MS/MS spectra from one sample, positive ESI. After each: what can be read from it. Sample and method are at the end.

{"spectrum_id": 1, "prec_mz": 579.5332, "precursor_charge": "1+", "peaks": [[247.241, 1000, "C18H31+"], [265.252, 949, "C18H33O+"], [297.277, 441, "C19H37O2+"], [135.116, 419, "C10H15+"], [149.132, 411, "C11H17+"], [248.246, 327], [163.147, 206, "C12H19+"], [266.255, 206], [191.178, 197, "C14H23+"], [153.128, 166], [121.101, 156, "C9H13+"], [125.132, 140, "C9H17+"], [298.283, 140], [125.095, 130, "C8H13O+"], [181.157, 123, "C12H21O+"], [111.116, 121, "C8H15+"], [177.162, 108], [123.114, 108]]}
Result: Best ion formula, uncertain: C37H71O4+. RT 830 s.

{"spectrum_id": 2, "prec_mz": 439.3560, "precursor_charge": "1+", "peaks": [[245.190, 1000, "C17H25O+"], [159.116, 523, "C12H15+"], [133.101, 470, "C10H13+"], [107.085, 469, "C8H11+"], [119.088, 401], [161.133, 385], [227.178, 382, "C17H23+"], [149.132, 366, "C11H17+"], [189.165, 357], [140.068, 337], [135.117, 330, "C10H15+"], [201.163, 316, "C15H21+"], [139.111, 292, "C9H15O+"], [173.132, 289, "C13H17+"], [219.175, 269], [439.358, 252, "precursor"], [121.101, 249, "C9H13+"], [175.147, 249, "C13H19+"]]}
Result: Composition C30H47O2+; not identified further. RT 642 s.

{"spectrum_id": 3, "prec_mz": 342.2054, "precursor_charge": "1+", "peaks": [[135.044, 1000, "C8H7O2+"], [342.204, 248, "precursor"], [229.120, 170], [131.047, 145], [138.091, 107, "C8H12NO+"], [131.085, 101, "C10H11+"], [136.046, 87], [153.113, 81], [112.075, 79, "C6H10NO+"], [199.109, 78], [171.115, 76, "C13H15+"], [220.168, 72, "C14H22NO+"], [187.075, 64, "C12H11O2+"], [327.180, 62], [159.043, 59, "C10H7O2+"], [175.077, 58], [209.189, 54], [186.106, 54]]}
Result: Composition C21H28NO3+; not identified further. Likely class: Benzodioxoles. RT 568 s.

{"spectrum_id": 4, "prec_mz": 330.2061, "precursor_charge": "1+", "peaks": [[135.043, 1000, "C8H7O2+"], [136.048, 178], [131.049, 156, "C9H7O+"], [330.210, 147], [103.054, 117, "C8H7+"], [208.171, 114], [98.062, 99], [140.107, 86, "C8H14NO+"], [311.191, 86], [146.068, 83], [132.049, 70], [133.069, 68], [285.189, 62], [199.069, 59], [210.961, 59], [211.074, 59], [145.025, 58], [99.062, 57]]}
Result: Composition C20H28NO3+; not identified further. Likely class: Benzodioxoles. RT 542 s.

{"spectrum_id": 5, "prec_mz": 480.3069, "precursor_charge": "1+", "peaks": [[165.091, 1000, "C10H13O2+"], [339.289, 402, "C21H39O3+"], [231.139, 349], [205.120, 329], [179.106, 297, "C11H15O2+"], [217.121, 289], [189.124, 269], [340.288, 244], [149.093, 230], [189.092, 230], [189.163, 222, "C14H21+"], [369.278, 220], [109.100, 217, "C8H13+"], [151.112, 207, "C10H15O+"], [145.097, 204], [191.105, 195], [203.141, 174], [230.987, 159]]}
Result: Fragments are those of a lysophosphatidylethanolamine. Mass fits LPE 18:1, C23H46NO7P, as [M+H]+. RT 559 s.

{"spectrum_id": 6, "prec_mz": 357.2995, "precursor_charge": "1+", "peaks": [[135.117, 1000, "C10H15+"], [247.241, 875, "C18H31+"], [121.100, 824, "C9H13+"], [265.252, 814, "C18H33O+"], [149.131, 742, "C11H17+"], [109.100, 592, "C8H13+"], [339.288, 472, "C21H39O3+"], [107.087, 456], [163.149, 441, "C12H19+"], [165.161, 345], [151.147, 286, "C11H19+"], [177.163, 280, "C13H21+"], [95.085, 244, "C7H11+"], [153.129, 244], [111.080, 239, "C7H11O+"], [97.102, 228], [97.067, 205], [111.118, 198]]}
Result: Ion C21H41O4+, likely [M+H]+ of C21H40O4; structure open. Likely class: Glycerolipids. RT 706 s.

{"spectrum_id": 7, "prec_mz": 548.3707, "precursor_charge": "1+", "peaks": [[184.073, 1000, "C5H15NO4P+"], [104.107, 212, "C5H14NO+"], [548.368, 200, "precursor"], [321.241, 154, "C20H33O3+"], [261.144, 132], [545.332, 131], [263.163, 118, "C16H23O3+"], [124.997, 107], [258.111, 102, "C15H16NO3+"], [530.351, 100], [531.374, 90], [533.339, 89], [295.150, 86], [342.161, 84], [313.125, 80], [168.025, 78], [163.152, 73], [298.267, 71]]}
Result: Fragments are those of a lysophosphatidylcholine. Mass fits LPC 20:2, C28H54NO7P, as [M+H]+. RT 581 s.

{"spectrum_id": 8, "prec_mz": 384.2527, "precursor_charge": "1+", "peaks": [[135.044, 1000, "C8H7O2+"], [131.048, 307], [175.075, 167, "C11H11O2+"], [384.250, 157, "precursor"], [103.053, 121, "C8H7+"], [149.063, 108], [303.046, 93], [333.146, 91], [125.100, 83], [119.082, 81], [185.009, 79], [227.061, 79], [122.064, 76], [128.106, 75, "C7H14NO+"], [199.077, 73], [133.062, 71], [303.174, 71, "C22H23O+"], [144.050, 69]]}
Result: Composition C24H34NO3+; not identified further. Likely class: Benzodioxoles. RT 654 s.

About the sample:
Listed for the study as a whole: Homo sapiens, Rattus norvegicus
Mass spectrometer: maXis
Preparation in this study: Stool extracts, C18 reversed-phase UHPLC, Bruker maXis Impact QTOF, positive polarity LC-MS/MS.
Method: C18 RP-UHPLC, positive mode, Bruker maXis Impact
Material: stool
Project: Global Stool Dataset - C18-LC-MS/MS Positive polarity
